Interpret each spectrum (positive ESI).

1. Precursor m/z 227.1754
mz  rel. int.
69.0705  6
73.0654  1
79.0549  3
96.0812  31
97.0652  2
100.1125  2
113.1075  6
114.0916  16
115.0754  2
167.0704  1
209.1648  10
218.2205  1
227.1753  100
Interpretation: The ion is C12H23N2O2+. RT 182 s.
Annotated peaks: 227.1753 precursor | 209.1648 C12H21N2O+ (loss of H2O) | 115.0754 C6H11O2+ (loss of C6H12N2) | 114.0916 C6H12NO+ (loss of C6H11NO) | 113.1075 C6H13N2+ (loss of C6H10O2) | 100.1125 C6H14N+ (loss of C6H9NO2) | 97.0652 C6H9O+ (loss of C6H14N2O) | 96.0812 C6H10N+ (loss of C6H13NO2) | 79.0549 C6H7+ (loss of C6H16N2O2) | 69.0705 C5H9+ (loss of C7H14N2O2)

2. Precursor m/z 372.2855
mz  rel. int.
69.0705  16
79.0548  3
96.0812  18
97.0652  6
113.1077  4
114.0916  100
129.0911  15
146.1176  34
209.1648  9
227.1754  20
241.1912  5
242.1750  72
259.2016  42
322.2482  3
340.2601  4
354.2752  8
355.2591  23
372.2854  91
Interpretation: C19H38N3O4+; most likely C19H37N3O4 as [M+H]+. No structure assigned. Class: Fatty Acyls. RT 182 s.
Annotated peaks: 372.2854 precursor | 340.2601 C18H34N3O3+ (loss of CH4O) | 242.1750 C13H24NO3+ (loss of C6H14N2O) | 241.1912 C13H25N2O2+ (loss of C6H13NO2) | 227.1754 C12H23N2O2+ (loss of C7H15NO2) | 209.1648 C12H21N2O+ (loss of C7H17NO3) | 146.1176 C7H16NO2+ | 129.0911 C7H13O2+ | 114.0916 C6H12NO+ | 113.1077 C6H13N2+ | 97.0652 C6H9O+ | 96.0812 C6H10N+ | 69.0705 C5H9+
Structure candidates for C19H37N3O4 [M+H]+, most likely first: 17% COC(=O)CCCCCNC(=O)CCCCCNC(=O)CCCCCN (in silico) | 83% none of these

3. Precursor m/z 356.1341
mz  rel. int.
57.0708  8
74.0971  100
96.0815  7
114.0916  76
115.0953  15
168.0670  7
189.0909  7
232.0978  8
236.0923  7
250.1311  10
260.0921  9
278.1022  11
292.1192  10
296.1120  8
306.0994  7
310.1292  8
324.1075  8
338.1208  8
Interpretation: C16H22NO8+; most likely C16H21NO8 as [M+H]+. No structure assigned. RT 193 s.
Annotated peaks: 310.1292 C15H20NO6+ (loss of CH2O2) | 292.1192 C15H18NO5+ (loss of CH2O2 + H2O) | 260.0921 C14H14NO4+ (loss of C2H8O4) | 236.0923 C12H14NO4+ (loss of C4H8O4) | 232.0978 C13H14NO3+ (loss of C3H8O5) | 189.0909 C12H13O2+ (loss of C4H9NO6) | 168.0670 C8H10NO3+ (loss of C8H12O5) | 114.0916 C6H12NO+ | 96.0815 C6H10N+ | 74.0971 C4H12N+ | 57.0708 C4H9+

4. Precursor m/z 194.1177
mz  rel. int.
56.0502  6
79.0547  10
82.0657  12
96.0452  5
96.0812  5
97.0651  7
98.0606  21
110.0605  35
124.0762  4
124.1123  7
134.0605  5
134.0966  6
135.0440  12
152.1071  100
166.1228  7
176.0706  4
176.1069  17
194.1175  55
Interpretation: The ion is C11H16NO2+. RT 202 s.
Annotated peaks: 194.1175 precursor | 176.1069 C11H14NO+ (loss of H2O) | 166.1228 C10H16NO+ (loss of CO) | 152.1071 C9H14NO+ (loss of C2H2O) | 135.0440 C8H7O2+ (loss of C3H9N) | 134.0966 C9H12N+ (loss of C2H4O2) | 134.0605 C8H8NO+ (loss of C3H8O) | 124.1123 C8H14N+ (loss of C3H2O2) | 110.0605 C6H8NO+ (loss of C5H8O) | 98.0606 C5H8NO+ (loss of C6H8O) | 97.0651 C6H9O+ (loss of C5H7NO) | 96.0812 C6H10N+ (loss of C5H6O2) | 96.0452 C5H6NO+ (loss of C6H10O) | 82.0657 C5H8N+ (loss of C6H8O2) | 79.0547 C6H7+ (loss of C5H9NO2) | 56.0502 C3H6N+ (loss of C8H10O2)

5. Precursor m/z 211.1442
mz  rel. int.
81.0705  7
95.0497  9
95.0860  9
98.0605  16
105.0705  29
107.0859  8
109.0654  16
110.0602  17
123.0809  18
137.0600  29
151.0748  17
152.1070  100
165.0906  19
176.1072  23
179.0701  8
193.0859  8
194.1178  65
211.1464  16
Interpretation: The ion is C11H19N2O2+. RT 203 s.
Annotated peaks: 211.1464 precursor | 194.1178 C11H16NO2+ (loss of NH3) | 176.1072 C11H14NO+ (loss of H2O + NH3) | 152.1070 C9H14NO+ (loss of C2H5NO) | 137.0600 C8H9O2+ (loss of C3H10N2) | 123.0809 C8H11O+ (loss of C3H8N2O) | 110.0602 C6H8NO+ (loss of C5H11NO) | 109.0654 C7H9O+ (loss of C4H10N2O) | 107.0859 C8H11+ (loss of C3H8N2O2) | 105.0705 C8H9+ (loss of C3H10N2O2) | 98.0605 C5H8NO+ (loss of C6H11NO) | 95.0860 C7H11+ (loss of C4H8N2O2) | 95.0497 C6H7O+ (loss of C5H12N2O) | 81.0705 C6H9+ (loss of C5H10N2O2)

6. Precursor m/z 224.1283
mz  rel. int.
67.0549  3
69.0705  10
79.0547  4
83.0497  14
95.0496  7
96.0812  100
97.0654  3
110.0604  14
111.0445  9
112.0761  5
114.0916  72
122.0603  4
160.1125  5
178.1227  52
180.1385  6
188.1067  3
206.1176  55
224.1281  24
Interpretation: The ion is C12H18NO3+. RT 206 s.
Annotated peaks: 224.1281 precursor | 206.1176 C12H16NO2+ (loss of H2O) | 180.1385 C11H18NO+ (loss of CO2) | 178.1227 C11H16NO+ (loss of CH2O2) | 160.1125 C11H14N+ (loss of CH2O2 + H2O) | 114.0916 C6H12NO+ (loss of C6H6O2) | 112.0761 C6H10NO+ (loss of C6H8O2) | 111.0445 C6H7O2+ (loss of C6H11NO) | 110.0604 C6H8NO+ (loss of C6H10O2) | 96.0812 C6H10N+ (loss of C6H8O3) | 95.0496 C6H7O+ (loss of C6H11NO2) | 83.0497 C5H7O+ (loss of C7H11NO2) | 79.0547 C6H7+ (loss of C6H11NO3) | 69.0705 C5H9+ (loss of C7H9NO3)

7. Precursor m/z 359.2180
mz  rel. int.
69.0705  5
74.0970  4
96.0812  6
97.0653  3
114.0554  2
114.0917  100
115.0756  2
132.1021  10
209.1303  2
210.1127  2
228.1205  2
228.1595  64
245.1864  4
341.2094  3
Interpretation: C17H31N2O6+; most likely C17H30N2O6 as [M+H]+. No structure assigned. RT 207 s.
Annotated peaks: 245.1864 C12H25N2O3+ (loss of C5H6O3) | 228.1595 C12H22NO3+ (loss of C5H9NO3) | 132.1021 C6H14NO2+ | 114.0917 C6H12NO+ | 96.0812 C6H10N+ | 69.0705 C5H9+
Structure candidates for C17H30N2O6 [M+H]+, most likely first: 19% O=C(O)CCCCCNC(=O)CCCCCNC(=O)CCCC(=O)O (in silico) | 81% none of these

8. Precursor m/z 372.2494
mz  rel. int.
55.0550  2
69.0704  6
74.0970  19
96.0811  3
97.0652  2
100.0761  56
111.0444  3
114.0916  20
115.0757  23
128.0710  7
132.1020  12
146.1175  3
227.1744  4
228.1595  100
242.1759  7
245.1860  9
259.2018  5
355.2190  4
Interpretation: The ion is C18H34N3O5+. RT 216 s.
Annotated peaks: 259.2018 C13H27N2O3+ (loss of C5H7NO2) | 245.1860 C12H25N2O3+ (loss of C6H9NO2) | 242.1759 C13H24NO3+ (loss of C5H10N2O2) | 228.1595 C12H22NO3+ (loss of C6H12N2O2) | 132.1020 C6H14NO2+ | 128.0710 C6H10NO2+ | 115.0757 C6H11O2+ | 114.0916 C6H12NO+ | 100.0761 C5H10NO+ | 74.0970 C4H12N+ | 69.0704 C5H9+

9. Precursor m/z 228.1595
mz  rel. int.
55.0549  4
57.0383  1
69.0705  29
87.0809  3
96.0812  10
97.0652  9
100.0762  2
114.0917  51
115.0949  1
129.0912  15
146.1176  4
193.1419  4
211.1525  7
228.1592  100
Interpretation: The ion is C12H22NO3+. RT 217 s.
Annotated peaks: 228.1592 precursor | 146.1176 C7H16NO2+ (loss of C5H6O) | 129.0912 C7H13O2+ (loss of C5H9NO) | 114.0917 C6H12NO+ (loss of C6H10O2) | 97.0652 C6H9O+ (loss of C6H13NO2) | 96.0812 C6H10N+ (loss of C6H12O3) | 87.0809 C5H11O+ (loss of C7H11NO2) | 69.0705 C5H9+ (loss of C7H13NO3) | 55.0549 C4H7+ (loss of C8H15NO3)

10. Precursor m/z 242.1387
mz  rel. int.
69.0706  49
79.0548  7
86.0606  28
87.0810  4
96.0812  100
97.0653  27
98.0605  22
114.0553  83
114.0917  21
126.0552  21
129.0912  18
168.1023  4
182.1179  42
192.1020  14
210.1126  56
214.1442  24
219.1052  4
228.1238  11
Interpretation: The ion is C12H20NO4+. RT 226 s.
Annotated peaks: 228.1238 C11H18NO4+ (loss of CH2) | 214.1442 C11H20NO3+ (loss of CO) | 210.1126 C11H16NO3+ (loss of CH4O) | 192.1020 C11H14NO2+ (loss of CH6O2) | 182.1179 C10H16NO2+ (loss of C2H4O2) | 168.1023 C9H14NO2+ (loss of C3H6O2) | 129.0912 C7H13O2+ (loss of C5H7NO2) | 126.0552 C6H8NO2+ (loss of C6H12O2) | 114.0917 C6H12NO+ (loss of C6H8O3) | 114.0553 C5H8NO2+ (loss of C7H12O2) | 98.0605 C5H8NO+ (loss of C7H12O3) | 97.0653 C6H9O+ (loss of C6H11NO3) | 96.0812 C6H10N+ (loss of C6H10O4) | 87.0810 C5H11O+ (loss of C7H9NO3) | 86.0606 C4H8NO+ (loss of C8H12O3) | 79.0548 C6H7+ (loss of C6H13NO4) | 69.0706 C5H9+ (loss of C7H11NO4)

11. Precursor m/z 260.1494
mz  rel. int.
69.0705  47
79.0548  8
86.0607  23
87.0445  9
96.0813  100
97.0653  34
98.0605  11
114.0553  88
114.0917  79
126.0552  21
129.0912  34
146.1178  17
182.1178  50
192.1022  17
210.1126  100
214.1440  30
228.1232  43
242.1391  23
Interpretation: C12H22NO5+; most likely C12H21NO5 as [M+H]+. No structure assigned. RT 227 s.
Annotated peaks: 242.1391 C12H20NO4+ (loss of H2O) | 228.1232 C11H18NO4+ (loss of CH4O) | 214.1440 C11H20NO3+ (loss of CH2O2) | 210.1126 C11H16NO3+ (loss of CH6O2) | 192.1022 C11H14NO2+ (loss of CH8O3) | 182.1178 C10H16NO2+ (loss of C2H6O3) | 146.1178 C7H16NO2+ (loss of C5H6O3) | 129.0912 C7H13O2+ (loss of C5H9NO3) | 126.0552 C6H8NO2+ (loss of C6H14O3) | 114.0917 C6H12NO+ (loss of C6H10O4) | 114.0553 C5H8NO2+ (loss of C7H14O3) | 98.0605 C5H8NO+ (loss of C7H14O4) | 97.0653 C6H9O+ (loss of C6H13NO4) | 96.0813 C6H10N+ (loss of C6H12O5) | 87.0445 C4H7O2+ (loss of C8H15NO3) | 86.0607 C4H8NO+ (loss of C8H14O4) | 79.0548 C6H7+ (loss of C6H15NO5) | 69.0705 C5H9+ (loss of C7H13NO5)
Structure candidates for C12H21NO5 [M+H]+, most likely first: 15% COC(=O)CCCCCNC(=O)CCCC(=O)O (in silico) | 5% 6-(5-carboxypentylamino)-6-oxohexanoic acid, O=C(O)CCCCCNC(=O)CCCCC(=O)O | 80% none of these

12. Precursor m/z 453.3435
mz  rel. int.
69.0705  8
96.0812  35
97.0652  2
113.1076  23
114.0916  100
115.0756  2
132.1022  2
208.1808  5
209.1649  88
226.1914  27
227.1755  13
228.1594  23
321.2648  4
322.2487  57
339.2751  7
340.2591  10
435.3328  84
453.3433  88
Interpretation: The ion is C24H45N4O4+. Class: Lactams. RT 227 s.
Annotated peaks: 453.3433 precursor | 228.1594 C12H22NO3+ | 227.1755 C12H23N2O2+ | 226.1914 C12H24N3O+ | 209.1649 C12H21N2O+ | 208.1808 C12H22N3+ | 114.0916 C6H12NO+ | 113.1076 C6H13N2+ | 96.0812 C6H10N+ | 69.0705 C5H9+

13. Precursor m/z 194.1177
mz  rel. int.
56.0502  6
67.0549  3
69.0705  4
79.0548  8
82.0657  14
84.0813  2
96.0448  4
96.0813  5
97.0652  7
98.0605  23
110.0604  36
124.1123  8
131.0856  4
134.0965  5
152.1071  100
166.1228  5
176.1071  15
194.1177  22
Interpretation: The ion is C11H16NO2+. RT 228 s.
Annotated peaks: 194.1177 precursor | 176.1071 C11H14NO+ (loss of H2O) | 166.1228 C10H16NO+ (loss of CO) | 152.1071 C9H14NO+ (loss of C2H2O) | 134.0965 C9H12N+ (loss of C2H4O2) | 124.1123 C8H14N+ (loss of C3H2O2) | 110.0604 C6H8NO+ (loss of C5H8O) | 98.0605 C5H8NO+ (loss of C6H8O) | 97.0652 C6H9O+ (loss of C5H7NO) | 96.0813 C6H10N+ (loss of C5H6O2) | 82.0657 C5H8N+ (loss of C6H8O2) | 79.0548 C6H7+ (loss of C5H9NO2) | 69.0705 C5H9+ (loss of C6H7NO2) | 56.0502 C3H6N+ (loss of C8H10O2)

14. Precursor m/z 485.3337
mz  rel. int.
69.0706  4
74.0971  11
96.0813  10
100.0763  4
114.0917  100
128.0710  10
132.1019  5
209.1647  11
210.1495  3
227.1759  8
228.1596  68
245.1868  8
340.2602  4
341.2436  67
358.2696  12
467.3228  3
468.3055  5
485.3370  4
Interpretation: C24H45N4O6+; most likely C24H44N4O6 as [M+H]+. No structure assigned. Class: Fatty Acyls. RT 229 s.
Annotated peaks: 485.3370 precursor | 245.1868 C12H25N2O3+ | 228.1596 C12H22NO3+ | 227.1759 C12H23N2O2+ | 209.1647 C12H21N2O+ | 132.1019 C6H14NO2+ | 128.0710 C6H10NO2+ | 114.0917 C6H12NO+ | 100.0763 C5H10NO+ | 96.0813 C6H10N+ | 74.0971 C4H12N+
Structure candidates for C24H44N4O6 [M+H]+, most likely first: 10% NC(=O)CCCCC(=O)NCCCCCC(=O)NCCCCCC(=O)NCCCCCC(=O)O (in silico) | 90% none of these

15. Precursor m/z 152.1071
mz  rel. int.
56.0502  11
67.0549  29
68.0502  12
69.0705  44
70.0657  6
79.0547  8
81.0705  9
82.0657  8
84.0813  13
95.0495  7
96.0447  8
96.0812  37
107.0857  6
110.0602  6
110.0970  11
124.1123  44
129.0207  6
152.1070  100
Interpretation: The ion is C9H14NO+. RT 229 s.
Annotated peaks: 152.1070 precursor | 124.1123 C8H14N+ (loss of CO) | 110.0970 C7H12N+ (loss of C2H2O) | 110.0602 C6H8NO+ (loss of C3H6) | 107.0857 C8H11+ (loss of CH3NO) | 96.0812 C6H10N+ (loss of C3H4O) | 96.0447 C5H6NO+ (loss of C4H8) | 95.0495 C6H7O+ (loss of C3H7N) | 84.0813 C5H10N+ (loss of C4H4O) | 82.0657 C5H8N+ (loss of C4H6O) | 81.0705 C6H9+ (loss of C3H5NO) | 79.0547 C6H7+ (loss of C3H7NO) | 70.0657 C4H8N+ (loss of C5H6O) | 69.0705 C5H9+ (loss of C4H5NO) | 68.0502 C4H6N+ (loss of C5H8O) | 67.0549 C5H7+ (loss of C4H7NO) | 56.0502 C3H6N+ (loss of C6H8O)

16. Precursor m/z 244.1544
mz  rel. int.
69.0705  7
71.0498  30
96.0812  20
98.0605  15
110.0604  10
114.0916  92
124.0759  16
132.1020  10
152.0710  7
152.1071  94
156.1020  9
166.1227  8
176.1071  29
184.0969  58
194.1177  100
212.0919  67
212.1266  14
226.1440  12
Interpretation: The ion is C12H22NO4+. RT 236 s.
Annotated peaks: 226.1440 C12H20NO3+ (loss of H2O) | 194.1177 C11H16NO2+ (loss of CH6O2) | 184.0969 C9H14NO3+ (loss of C3H8O) | 176.1071 C11H14NO+ (loss of CH8O3) | 166.1227 C10H16NO+ (loss of C2H6O3) | 156.1020 C8H14NO2+ (loss of C4H8O2) | 152.1071 C9H14NO+ (loss of C3H8O3) | 132.1020 C6H14NO2+ (loss of C6H8O2) | 124.0759 C7H10NO+ (loss of C5H12O3) | 114.0916 C6H12NO+ (loss of C6H10O3) | 110.0604 C6H8NO+ (loss of C6H14O3) | 98.0605 C5H8NO+ (loss of C7H14O3) | 96.0812 C6H10N+ (loss of C6H12O4) | 71.0498 C4H7O+ (loss of C8H15NO3) | 69.0705 C5H9+ (loss of C7H13NO4)

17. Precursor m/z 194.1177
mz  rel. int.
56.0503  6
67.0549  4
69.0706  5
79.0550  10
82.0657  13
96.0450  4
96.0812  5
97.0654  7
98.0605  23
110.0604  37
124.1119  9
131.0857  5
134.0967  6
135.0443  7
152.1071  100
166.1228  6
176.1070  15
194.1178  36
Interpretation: The ion is C11H16NO2+. RT 236 s.
Annotated peaks: 194.1178 precursor | 176.1070 C11H14NO+ (loss of H2O) | 166.1228 C10H16NO+ (loss of CO) | 152.1071 C9H14NO+ (loss of C2H2O) | 135.0443 C8H7O2+ (loss of C3H9N) | 134.0967 C9H12N+ (loss of C2H4O2) | 131.0857 C10H11+ (loss of CH5NO2) | 124.1119 C8H14N+ (loss of C3H2O2) | 110.0604 C6H8NO+ (loss of C5H8O) | 98.0605 C5H8NO+ (loss of C6H8O) | 97.0654 C6H9O+ (loss of C5H7NO) | 96.0812 C6H10N+ (loss of C5H6O2) | 82.0657 C5H8N+ (loss of C6H8O2) | 79.0550 C6H7+ (loss of C5H9NO2) | 69.0706 C5H9+ (loss of C6H7NO2) | 56.0503 C3H6N+ (loss of C8H10O2)

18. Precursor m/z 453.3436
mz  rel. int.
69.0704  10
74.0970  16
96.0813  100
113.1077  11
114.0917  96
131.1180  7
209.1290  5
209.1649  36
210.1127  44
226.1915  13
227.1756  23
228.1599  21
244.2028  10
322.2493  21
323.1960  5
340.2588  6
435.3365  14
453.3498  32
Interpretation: The ion is C24H45N4O4+. RT 239 s.
Annotated peaks: 453.3498 precursor | 322.2493 C18H32N3O2+ (loss of C6H13NO2) | 244.2028 C12H26N3O2+ | 228.1599 C12H22NO3+ | 227.1756 C12H23N2O2+ | 226.1915 C12H24N3O+ | 210.1127 C11H16NO3+ | 209.1649 C12H21N2O+ | 209.1290 C11H17N2O2+ | 131.1180 C6H15N2O+ | 114.0917 C6H12NO+ | 113.1077 C6H13N2+ | 96.0813 C6H10N+ | 74.0970 C4H12N+ | 69.0704 C5H9+

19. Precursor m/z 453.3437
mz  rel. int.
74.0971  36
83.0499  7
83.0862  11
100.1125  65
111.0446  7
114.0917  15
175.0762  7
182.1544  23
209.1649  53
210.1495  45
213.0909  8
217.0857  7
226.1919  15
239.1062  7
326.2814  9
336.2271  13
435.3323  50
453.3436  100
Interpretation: The ion is C24H45N4O4+. RT 245 s.
Annotated peaks: 453.3436 precursor | 326.2814 C18H36N3O2+ (loss of C6H9NO2) | 226.1919 C12H24N3O+ | 213.0909 C14H13O2+ | 210.1495 C12H20NO2+ | 209.1649 C12H21N2O+ | 182.1544 C11H20NO+ | 175.0762 C11H11O2+ | 114.0917 C6H12NO+ | 111.0446 C6H7O2+ | 100.1125 C6H14N+ | 83.0862 C6H11+ | 83.0499 C5H7O+ | 74.0971 C4H12N+

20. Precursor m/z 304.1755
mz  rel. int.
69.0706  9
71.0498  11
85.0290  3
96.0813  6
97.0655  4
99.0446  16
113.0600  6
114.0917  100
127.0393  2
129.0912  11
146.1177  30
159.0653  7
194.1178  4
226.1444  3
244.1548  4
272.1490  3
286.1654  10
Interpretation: C14H26NO6+; most likely C14H25NO6 as [M+H]+. No structure assigned. RT 249 s.
Annotated peaks: 286.1654 C14H24NO5+ (loss of H2O) | 244.1548 C12H22NO4+ (loss of C2H4O2) | 159.0653 C7H11O4+ (loss of C7H15NO2) | 146.1177 C7H16NO2+ (loss of C7H10O4) | 129.0912 C7H13O2+ (loss of C7H13NO4) | 114.0917 C6H12NO+ (loss of C8H14O5) | 113.0600 C6H9O2+ (loss of C8H17NO4) | 99.0446 C5H7O2+ | 96.0813 C6H10N+ | 71.0498 C4H7O+ | 69.0706 C5H9+

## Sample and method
Source given for the study: environmental samples
Acquired on: Q Exactive HF
Study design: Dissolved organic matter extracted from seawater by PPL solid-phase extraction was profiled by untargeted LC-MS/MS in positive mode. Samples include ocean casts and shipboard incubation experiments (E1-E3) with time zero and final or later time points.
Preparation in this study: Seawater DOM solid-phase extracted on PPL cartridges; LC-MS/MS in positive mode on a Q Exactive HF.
Extract: PPL solid-phase extraction
Method: LC-MS/MS positive mode, Q Exactive HF
Setting: ocean cast 43
Material: seawater dissolved organic matter
Dataset: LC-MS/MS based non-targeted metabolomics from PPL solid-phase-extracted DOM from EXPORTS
